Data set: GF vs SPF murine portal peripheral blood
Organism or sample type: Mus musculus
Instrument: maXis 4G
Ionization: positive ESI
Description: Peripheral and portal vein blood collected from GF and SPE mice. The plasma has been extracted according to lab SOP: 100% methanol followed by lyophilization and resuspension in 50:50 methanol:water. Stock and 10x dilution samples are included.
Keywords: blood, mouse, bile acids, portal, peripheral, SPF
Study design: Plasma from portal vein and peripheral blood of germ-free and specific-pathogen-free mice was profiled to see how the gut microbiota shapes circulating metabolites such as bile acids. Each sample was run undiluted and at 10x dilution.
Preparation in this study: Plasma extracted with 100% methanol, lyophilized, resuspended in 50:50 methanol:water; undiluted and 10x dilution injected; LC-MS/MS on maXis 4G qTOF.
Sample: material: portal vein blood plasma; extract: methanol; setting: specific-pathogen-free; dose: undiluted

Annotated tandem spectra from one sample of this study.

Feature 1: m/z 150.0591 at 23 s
150.0588;100 [C5H12NO2S+ precursor] | 133.0328;72 [C5H9O2S+ (loss of NH3)] | 105.0549;3 | 105.0370;6 [C4H9OS+ (loss of CH3NO)] | 104.0536;69 [C4H10NS+ (loss of CH2O2)] | 102.0556;19 [C4H8NO2+ (loss of CH4S)] | 87.0286;6 | 84.9605;4
Best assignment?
Best structure, with high confidence: Methionine, CSCCC(N)C(=O)O (C5H11NO2S, [M+H]+). Likely class: Carboxylic acids and derivatives.
Possible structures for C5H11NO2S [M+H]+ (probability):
Methionine, CSCCC(N)C(=O)O: 0.91
other: 0.09

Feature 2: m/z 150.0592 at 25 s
150.0591;100 [C5H12NO2S+ precursor] | 134.0351;5 | 133.0328;73 [C5H9O2S+ (loss of NH3)] | 128.0234;6 | 106.0714;4 | 104.0540;96 [C4H10NS+ (loss of CH2O2)] | 102.0556;18 [C4H8NO2+ (loss of CH4S)] | 87.0276;6 [C4H7S+ (loss of CH5NO2)] | 84.9605;15
Best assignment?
Best structure, with high confidence: Methionine, CSCCC(N)C(=O)O (C5H11NO2S, [M+H]+). Likely class: Carboxylic acids and derivatives.
Possible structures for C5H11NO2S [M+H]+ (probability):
Methionine, CSCCC(N)C(=O)O: 0.90
other: 0.10

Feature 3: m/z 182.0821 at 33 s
182.0824;54 [C9H12NO3+ precursor] | 166.0602;8 | 165.0556;80 [C9H9O3+ (loss of NH3)] | 147.0461;11 | 137.0806;5 | 136.0768;100 [C8H10NO+ tyrosine immonium] | 123.0453;23 [C7H7O2+ (loss of C2H5NO)] | 119.0505;13 [C8H7O+ (loss of CH5NO2)] | 91.0561;4
Annotation?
Best structure, with high confidence: Tyrosine, NC(Cc1ccc(O)cc1)C(=O)O (C9H11NO3, [M+H]+).
Possible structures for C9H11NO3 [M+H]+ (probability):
Tyrosine, NC(Cc1ccc(O)cc1)C(=O)O: 0.90
other: 0.10

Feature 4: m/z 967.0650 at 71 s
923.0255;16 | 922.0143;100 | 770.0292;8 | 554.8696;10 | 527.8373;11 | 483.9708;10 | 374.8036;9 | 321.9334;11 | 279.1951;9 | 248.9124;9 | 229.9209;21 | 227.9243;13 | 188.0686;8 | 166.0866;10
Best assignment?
Unassigned.

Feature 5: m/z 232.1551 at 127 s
232.1552;100 [C11H22NO4+ precursor] | 225.9768;3 | 204.9790;4 | 196.9830;3 | 185.9710;3 | 174.0877;4 | 173.0807;14 | 144.1016;3 | 133.0528;4 | 86.0324;4 | 85.0297;62 [C4H5O2+]
Annotation?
Lipid: CAR 4:0 (C11H21NO4, [M+H]+).

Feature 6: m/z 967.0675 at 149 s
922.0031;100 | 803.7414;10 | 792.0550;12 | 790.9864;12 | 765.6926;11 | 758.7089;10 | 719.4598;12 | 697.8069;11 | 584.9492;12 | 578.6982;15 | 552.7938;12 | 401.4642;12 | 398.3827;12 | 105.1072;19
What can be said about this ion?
Unknown.

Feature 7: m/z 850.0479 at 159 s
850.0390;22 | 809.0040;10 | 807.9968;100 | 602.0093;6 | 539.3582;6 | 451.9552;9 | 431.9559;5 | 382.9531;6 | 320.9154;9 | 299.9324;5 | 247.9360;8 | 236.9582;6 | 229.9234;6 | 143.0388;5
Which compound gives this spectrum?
No annotation.

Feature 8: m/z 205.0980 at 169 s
205.0983;12 [C11H13N2O2+ precursor] | 189.0749;10 | 188.0717;100 [C11H10NO2+ (loss of NH3)] | 170.0629;4 | 159.0928;10 [C10H11N2+ (loss of CH2O2)] | 147.0658;6 | 146.0607;39 [C9H8NO+ (loss of C2H5NO)] | 144.0824;10 [C10H10N+ (loss of CH3NO2)] | 132.0825;6 [C9H10N+ (loss of C2H3NO2)] | 118.0653;11 [C8H8N+ (loss of C3H5NO2)]
Best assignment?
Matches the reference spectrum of Tryptophan. Formula C11H12N2O2, ion [M+H]+, structure NC(Cc1c[nH]c2ccccc12)C(=O)O. Ambiguous: O=C(O)CNCc1c[nH]c2ccccc12 fits too. Belongs to Organoheterocyclic compounds > Indoles and derivatives.

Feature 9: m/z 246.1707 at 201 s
246.1705;100 [C12H24NO4+ precursor] | 188.9779;4 | 187.0969;23 [C9H15O4+ (loss of C3H9N)] | 162.0375;5 | 149.9459;4 | 149.0606;11 | 136.9817;5 | 133.0105;4 | 132.0787;4 | 121.0646;11 [C8H9O+] | 114.0319;4 | 103.0741;4 | 86.0317;6 | 85.0293;46 [C4H5O2+]
Which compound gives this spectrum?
Composition C12H24NO4+; not identified further.

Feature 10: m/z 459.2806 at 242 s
459.2801;64 [C20H43O11+ precursor] | 415.2544;8 | 265.1665;6 [C12H25O6+] | 221.1385;7 | 177.1135;50 [C8H17O4+] | 175.0978;4 [C8H15O4+] | 133.0861;90 [C6H13O3+] | 131.0717;5 [C6H11O3+] | 89.0606;100 [C4H9O2+] | 87.0453;5 [C4H7O2+]
Which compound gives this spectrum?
Neutral formula C20H42O11 ([M+H]+); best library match decaethylene glycol, SMILES OCCOCCOCCOCCOCCOCCOCCOCCOCCOCCO.

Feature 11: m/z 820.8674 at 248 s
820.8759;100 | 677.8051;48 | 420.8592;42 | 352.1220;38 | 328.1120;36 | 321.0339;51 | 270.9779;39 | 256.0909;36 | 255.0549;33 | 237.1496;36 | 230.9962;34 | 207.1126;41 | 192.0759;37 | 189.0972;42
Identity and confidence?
Unassigned.

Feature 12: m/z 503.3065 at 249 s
503.3075;64 [C22H47O12+ precursor] | 459.2787;6 | 415.2505;5 | 309.1936;6 | 265.1657;5 [C12H25O6+] | 221.1400;14 [C10H21O5+] | 177.1129;58 [C8H17O4+] | 134.0913;7 | 133.0867;100 [C6H13O3+] | 131.0719;6 [C6H11O3+] | 89.0609;87 [C4H9O2+] | 87.0456;6
What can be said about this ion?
C22H46O12, seen as [M+H]+. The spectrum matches undecaethylene glycol, O(CCO)CCOCCOCCOCCOCCOCCOCCOCCOCCOCCO (MSI level 2).

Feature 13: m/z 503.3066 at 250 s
503.3046;56 [C22H47O12+ precursor] | 459.2729;5 | 415.2506;6 | 283.1737;8 | 265.1635;10 | 221.1406;16 [C10H21O5+] | 178.1182;6 | 177.1131;62 [C8H17O4+] | 175.0998;6 | 133.0873;100 [C6H13O3+] | 131.0690;6 | 90.0637;6 | 89.0607;99 [C4H9O2+]
Annotation?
undecaethylene glycol, C22H46O12, [M+H]+, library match (level 2). SMILES OCCOCCOCCOCCOCCOCCOCCOCCOCCOCCOCCO

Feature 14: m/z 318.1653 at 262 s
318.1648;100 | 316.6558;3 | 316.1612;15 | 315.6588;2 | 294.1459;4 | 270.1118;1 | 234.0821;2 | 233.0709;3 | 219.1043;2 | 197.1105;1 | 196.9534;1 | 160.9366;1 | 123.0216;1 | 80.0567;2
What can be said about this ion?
No confident match or formula.

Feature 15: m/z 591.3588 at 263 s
591.3588;77 [C26H55O14+ precursor] | 371.2260;6 | 353.2197;6 | 309.1875;10 | 265.1619;9 | 221.1388;22 [C10H21O5+] | 178.1174;7 | 177.1134;60 [C8H17O4+] | 175.0982;8 [C8H15O4+] | 134.0910;8 | 133.0869;100 [C6H13O3+] | 131.0697;7 | 89.0608;88 [C4H9O2+] | 87.0452;9 [C4H7O2+]
Annotation?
C26H54O14, [M+H]+: HO-PEG13-OH or an isomer (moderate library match). OCCOCCOCCOCCOCCOCCOCCOCCOCCOCCOCCOCCOCCO

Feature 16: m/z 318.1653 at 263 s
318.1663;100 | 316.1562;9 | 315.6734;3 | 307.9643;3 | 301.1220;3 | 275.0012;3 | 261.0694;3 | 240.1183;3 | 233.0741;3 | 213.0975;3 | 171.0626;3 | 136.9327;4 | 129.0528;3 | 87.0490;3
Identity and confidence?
Unknown.

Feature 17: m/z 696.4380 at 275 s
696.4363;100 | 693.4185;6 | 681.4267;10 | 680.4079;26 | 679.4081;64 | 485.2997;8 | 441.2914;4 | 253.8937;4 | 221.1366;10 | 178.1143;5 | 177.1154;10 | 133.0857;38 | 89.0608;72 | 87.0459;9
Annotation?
No annotation.

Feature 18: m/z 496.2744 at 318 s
496.2733;100 [C26H42NO6S+ precursor] | 480.2682;12 | 479.2627;14 | 478.2638;52 [C26H40NO5S+ (loss of H2O)] | 460.2495;36 | 353.2482;31 | 335.2362;44 | 317.2262;16 | 177.1133;18 | 159.1171;13 [C12H15+] | 133.0867;60 | 126.0223;42 [C2H8NO3S+] | 89.0606;62 | 87.0451;12 [C4H7O2+]
Annotation?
Composition C26H42NO6S+; not identified further. Likely class: Steroids and steroid derivatives.

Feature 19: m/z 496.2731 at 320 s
496.2754;100 [C26H42NO6S+ precursor] | 480.2748;27 | 479.2650;24 | 478.2631;69 | 460.2512;49 | 353.2462;44 | 336.2382;19 [C20H34NOS+] | 335.2386;61 [C24H31O+] | 227.1411;22 | 177.1134;53 | 133.0867;80 | 126.0227;95 [C2H8NO3S+] | 89.0606;71 | 87.0429;27
Best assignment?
Composition C26H42NO6S+; not identified further.

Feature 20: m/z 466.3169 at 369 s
466.3152;15 [C26H44NO6+ precursor] | 448.3122;17 | 431.2987;20 | 430.2963;80 [C26H40NO4+ (loss of 2 H2O)] | 413.2881;29 | 412.2838;100 [C23H40O6+•] | 338.2640;8 | 337.2496;20 | 319.2391;14 | 227.1454;18 [C16H19O+] | 213.1620;10 | 209.1339;12 [C16H17+] | 201.1660;8 [C15H21+] | 159.1177;8 [C12H15+]
Which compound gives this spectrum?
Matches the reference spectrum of glycocholic acid. Formula C26H43NO6, ion [M+H]+, structure CC(CCC(=O)NCC(=O)O)C1CCC2C3C(O)CC4CC(O)CCC4(C)C3CC(O)C12C.
